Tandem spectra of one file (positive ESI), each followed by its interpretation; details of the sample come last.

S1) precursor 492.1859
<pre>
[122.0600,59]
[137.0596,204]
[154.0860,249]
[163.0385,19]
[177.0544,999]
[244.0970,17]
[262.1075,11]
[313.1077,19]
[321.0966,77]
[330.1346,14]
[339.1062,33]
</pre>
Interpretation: Likely formula C24H29NO10 ([M+H]+, ion C24H30NO10+). (p = 0.95). tR 4.1 min.
Peak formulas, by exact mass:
  321.0966: C16H17O7+
  177.0544: C10H9O3+
  154.0860: C8H12NO2+
  137.0596: C8H9O2+
  122.0600: C7H8NO+

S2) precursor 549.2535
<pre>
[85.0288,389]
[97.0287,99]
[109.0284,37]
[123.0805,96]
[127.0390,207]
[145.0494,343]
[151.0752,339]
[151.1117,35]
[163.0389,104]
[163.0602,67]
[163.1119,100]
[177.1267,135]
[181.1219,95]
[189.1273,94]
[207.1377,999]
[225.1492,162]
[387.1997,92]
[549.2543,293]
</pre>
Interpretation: Ion formula C25H41O13+; adduct and structure open. (p = 1.00). tR 4.1 min.
Peak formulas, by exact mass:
  549.2543: C25H41O13+ precursor
  387.1997: C19H31O8+
  225.1492: C13H21O3+
  207.1377: C13H19O2+
  189.1273: C13H17O+
  181.1219: C11H17O2+
  177.1267: C12H17O+
  163.1119: C11H15O+
  163.0602: C6H11O5+
  163.0389: C9H7O3+
  151.0752: C9H11O2+
  145.0494: C6H9O4+
  127.0390: C6H7O3+
  123.0805: C8H11O+
  97.0287: C5H5O2+
  85.0288: C4H5O2+

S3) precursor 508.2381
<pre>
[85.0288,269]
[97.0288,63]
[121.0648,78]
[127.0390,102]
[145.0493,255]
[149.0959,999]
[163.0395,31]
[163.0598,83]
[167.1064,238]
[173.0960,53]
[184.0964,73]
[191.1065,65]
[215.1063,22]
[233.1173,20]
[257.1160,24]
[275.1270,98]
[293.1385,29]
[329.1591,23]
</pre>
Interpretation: Likely formula C22H34O12 ([M+NH4]+, ion C22H38NO12+). (p = 0.98). tR 4.2 min.
Peak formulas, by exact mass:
  275.1270: C16H19O4+
  191.1065: C12H15O2+
  184.0964: C9H14NO3+
  173.0960: C12H13O+
  167.1064: C10H15O2+
  163.0598: C6H11O5+
  149.0959: C10H13O+
  145.0493: C6H9O4+
  127.0390: C6H7O3+
  121.0648: C8H9O+
  97.0288: C5H5O2+
  85.0288: C4H5O2+

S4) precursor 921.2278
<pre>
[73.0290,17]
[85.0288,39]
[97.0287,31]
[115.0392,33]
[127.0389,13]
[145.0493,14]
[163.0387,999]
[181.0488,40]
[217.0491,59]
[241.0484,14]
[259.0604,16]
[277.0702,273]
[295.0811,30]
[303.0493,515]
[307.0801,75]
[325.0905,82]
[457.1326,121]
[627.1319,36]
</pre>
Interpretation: Likely formula C41H44O24 ([M+H]+, ion C41H45O24+). Class: Flavonoids. (p = 0.94). tR 4.3 min.
Ranked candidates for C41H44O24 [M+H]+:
  O=C(C=Cc1ccc(O)c(O)c1)OC1C(OC2C(Oc3c(-c4ccc(O)c(O)c4)oc4cc(OC5OC(CO)C(O)C(O)C5O)cc(O)c4c3=O)OC(CO)C(O)C2O)OCC(O)C1O (51%)
  not listed (49%)
Peak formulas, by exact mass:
  457.1326: C20H25O12+
  325.0905: C15H17O8+
  307.0801: C15H15O7+
  303.0493: C15H11O7+
  277.0702: C14H13O6+
  217.0491: C12H9O4+
  181.0488: C9H9O4+
  163.0387: C9H7O3+

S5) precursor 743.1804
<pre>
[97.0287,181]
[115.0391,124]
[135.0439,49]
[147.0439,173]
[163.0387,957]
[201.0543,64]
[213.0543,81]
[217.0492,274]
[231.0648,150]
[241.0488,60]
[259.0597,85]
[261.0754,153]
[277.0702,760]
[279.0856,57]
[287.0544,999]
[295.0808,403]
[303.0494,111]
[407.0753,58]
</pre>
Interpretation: Likely formula C35H34O18 ([M+H]+, ion C35H35O18+). Class: Flavonoids. (p = 0.98). tR 4.3 min.
Ranked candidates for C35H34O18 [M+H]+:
  O=C(C=Cc1ccc(O)c(O)c1)OC1C(OC2C(Oc3c(-c4ccc(O)cc4)oc4cc(O)cc(O)c4c3=O)OC(CO)C(O)C2O)OCC(O)C1O (43%)
  O=C(C=Cc1ccc(O)c(O)c1)OC1C(OCC2OC(Oc3c(-c4ccc(O)cc4)oc4cc(O)cc(O)c4c3=O)C(O)C(O)C2O)OCC(O)C1O (in silico) (3%)
  not listed (54%)
Peak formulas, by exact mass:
  407.0753: C22H15O8+
  303.0494: C15H11O7+
  295.0808: C14H15O7+
  287.0544: C15H11O6+
  279.0856: C14H15O6+
  277.0702: C14H13O6+
  261.0754: C14H13O5+
  259.0597: C14H11O5+
  241.0488: C14H9O4+
  231.0648: C13H11O4+
  217.0492: C12H9O4+
  213.0543: C13H9O3+
  201.0543: C12H9O3+
  163.0387: C9H7O3+
  147.0439: C9H7O2+
  135.0439: C8H7O2+
  115.0391: C5H7O3+
  97.0287: C5H5O2+

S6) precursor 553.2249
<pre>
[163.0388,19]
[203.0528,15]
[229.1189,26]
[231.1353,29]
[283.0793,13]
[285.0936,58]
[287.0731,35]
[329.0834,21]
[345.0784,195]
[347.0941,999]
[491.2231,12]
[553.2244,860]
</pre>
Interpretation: Likely formula C25H38O12 ([M+Na]+, ion C25H38NaO12+). (p = 0.99). tR 4.4 min.
Ranked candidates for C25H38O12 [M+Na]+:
  CC1=CC(=O)CC(C)(C)C1(O)C=CC(C)OC1OC(COC(=O)CC(C)(O)CC(=O)O)C(O)C(O)C1O (12%)
  not listed (88%)
Peak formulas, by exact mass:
  553.2244: C25H38NaO12+ precursor
  347.0941: C12H20NaO10+
  345.0784: C12H18NaO10+
  285.0936: C11H18NaO7+

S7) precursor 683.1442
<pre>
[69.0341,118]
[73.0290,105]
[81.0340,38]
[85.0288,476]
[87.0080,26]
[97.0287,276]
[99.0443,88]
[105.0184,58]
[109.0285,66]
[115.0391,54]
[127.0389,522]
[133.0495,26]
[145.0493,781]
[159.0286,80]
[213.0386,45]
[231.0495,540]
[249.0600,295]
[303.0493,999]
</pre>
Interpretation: Ion formula C29H31O19+; adduct and structure open. Class: Flavonoids. (p = 1.00). tR 4.4 min.
Peak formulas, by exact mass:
  303.0493: C15H11O7+
  249.0600: C9H13O8+
  231.0495: C9H11O7+
  213.0386: C9H9O6+
  159.0286: C6H7O5+
  145.0493: C6H9O4+
  127.0389: C6H7O3+
  115.0391: C5H7O3+
  109.0285: C6H5O2+
  105.0184: C3H5O4+
  99.0443: C5H7O2+
  97.0287: C5H5O2+
  85.0288: C4H5O2+
  73.0290: C3H5O2+
  69.0341: C4H5O+

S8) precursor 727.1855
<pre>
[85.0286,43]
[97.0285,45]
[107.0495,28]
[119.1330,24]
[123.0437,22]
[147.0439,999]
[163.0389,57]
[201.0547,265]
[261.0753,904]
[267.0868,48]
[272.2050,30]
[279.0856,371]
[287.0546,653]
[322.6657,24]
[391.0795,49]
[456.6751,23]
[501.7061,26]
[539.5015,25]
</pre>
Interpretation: Likely formula C35H34O17 ([M+H]+, ion C35H35O17+). Class: Flavonoids. (p = 0.98). tR 4.4 min.
Peak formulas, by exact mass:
  287.0546: C15H11O6+
  279.0856: C14H15O6+
  267.0868: C13H15O6+
  261.0753: C14H13O5+
  201.0547: C12H9O3+
  163.0389: C9H7O3+
  147.0439: C9H7O2+
  97.0285: C5H5O2+
  85.0286: C4H5O2+

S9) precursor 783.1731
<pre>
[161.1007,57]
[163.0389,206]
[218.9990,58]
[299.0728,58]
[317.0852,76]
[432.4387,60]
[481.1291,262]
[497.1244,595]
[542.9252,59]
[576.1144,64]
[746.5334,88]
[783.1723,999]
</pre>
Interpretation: Not annotated. tR 4.5 min.

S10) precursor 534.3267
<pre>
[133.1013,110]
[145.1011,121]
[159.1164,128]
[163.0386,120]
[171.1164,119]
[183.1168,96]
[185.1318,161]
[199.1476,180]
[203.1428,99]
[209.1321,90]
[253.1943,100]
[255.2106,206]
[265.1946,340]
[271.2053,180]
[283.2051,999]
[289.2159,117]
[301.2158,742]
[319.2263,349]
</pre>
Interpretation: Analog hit: Atractyloside A | CC(C)(OC1OC(CO)C(O)C(O)C1O)C1CCC(O)(CO)C2CC(=O)C(C)(O)C2C1 | [M+NH4]+ | delta +68.0626 | +C5H8. Ion C26H48NO10+, neutral C26H44O10. The formula is firmer than the structure. tR 4.5 min.
Peak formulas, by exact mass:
  283.2051: C20H27O+
  271.2053: C19H27O+
  265.1946: C20H25+
  255.2106: C19H27+
  203.1428: C14H19O+
  199.1476: C15H19+
  185.1318: C14H17+
  183.1168: C14H15+
  159.1164: C12H15+
  145.1011: C11H13+
  133.1013: C10H13+

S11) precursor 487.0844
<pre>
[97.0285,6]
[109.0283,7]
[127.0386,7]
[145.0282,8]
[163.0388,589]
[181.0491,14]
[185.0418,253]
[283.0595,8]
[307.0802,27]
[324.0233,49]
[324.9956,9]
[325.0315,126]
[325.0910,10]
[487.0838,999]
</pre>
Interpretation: Hyperoside, O=c1c(OC2OC(CO)C(O)C(O)C2O)c(-c2ccc(O)c(O)c2)oc2cc(O)cc(O)c12 or a close isomer (C21H20O12, [M+Na]+). Class: Flavonoids. (p = 0.92). tR 4.6 min.
Ranked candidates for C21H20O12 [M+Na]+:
  Hyperoside, O=c1c(OC2OC(CO)C(O)C(O)C2O)c(-c2ccc(O)c(O)c2)oc2cc(O)cc(O)c12 (30%)
  Isoquercitroside, O=c1c(OC2OC(C(O)CO)C(O)C2O)c(-c2ccc(O)c(O)c2)oc2cc(O)cc(O)c12 (9%)
  O=c1c(OC2OC(CO)C(O)C(O)C2O)c(-c2cc(O)cc(O)c2)oc2cc(O)cc(O)c12 (3%)
  not listed (58%)
Peak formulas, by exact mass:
  487.0838: C21H20NaO12+ precursor
  325.0315: C15H10NaO7+
  185.0418: C6H10NaO5+
  163.0388: C9H7O3+

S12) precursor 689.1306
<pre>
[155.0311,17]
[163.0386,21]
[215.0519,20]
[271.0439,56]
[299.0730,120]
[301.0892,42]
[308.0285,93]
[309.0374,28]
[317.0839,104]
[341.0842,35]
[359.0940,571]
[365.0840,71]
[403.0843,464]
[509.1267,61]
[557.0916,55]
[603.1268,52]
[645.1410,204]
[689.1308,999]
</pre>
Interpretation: Likely formula C29H30O18 ([M+Na]+, ion C29H30NaO18+). Class: Flavonoids. (p = 0.96). tR 4.6 min.
Peak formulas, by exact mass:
  689.1308: C29H30NaO18+ precursor
  645.1410: C28H30NaO16+ (CO2 lost)
  557.0916: C24H22NaO14+
  509.1267: C21H26NaO13+
  403.0843: C14H20NaO12+
  365.0840: C15H18NaO9+
  359.0940: C13H20NaO10+
  341.0842: C13H18NaO9+
  317.0839: C11H18NaO9+
  309.0374: C15H10NaO6+
  308.0285: C15H9NaO6+•
  301.0892: C11H18NaO8+
  299.0730: C11H16NaO8+

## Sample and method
Organism or sample type: Actaea racemosa
Mass spectrometer: Orbitrap Fusion
Study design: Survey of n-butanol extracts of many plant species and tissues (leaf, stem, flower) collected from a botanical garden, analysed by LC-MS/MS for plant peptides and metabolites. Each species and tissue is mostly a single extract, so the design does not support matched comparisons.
Material: leaf
Setting: botanical garden, adult live plants
Project: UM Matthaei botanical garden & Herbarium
Tags: Plant peptides
MassIVE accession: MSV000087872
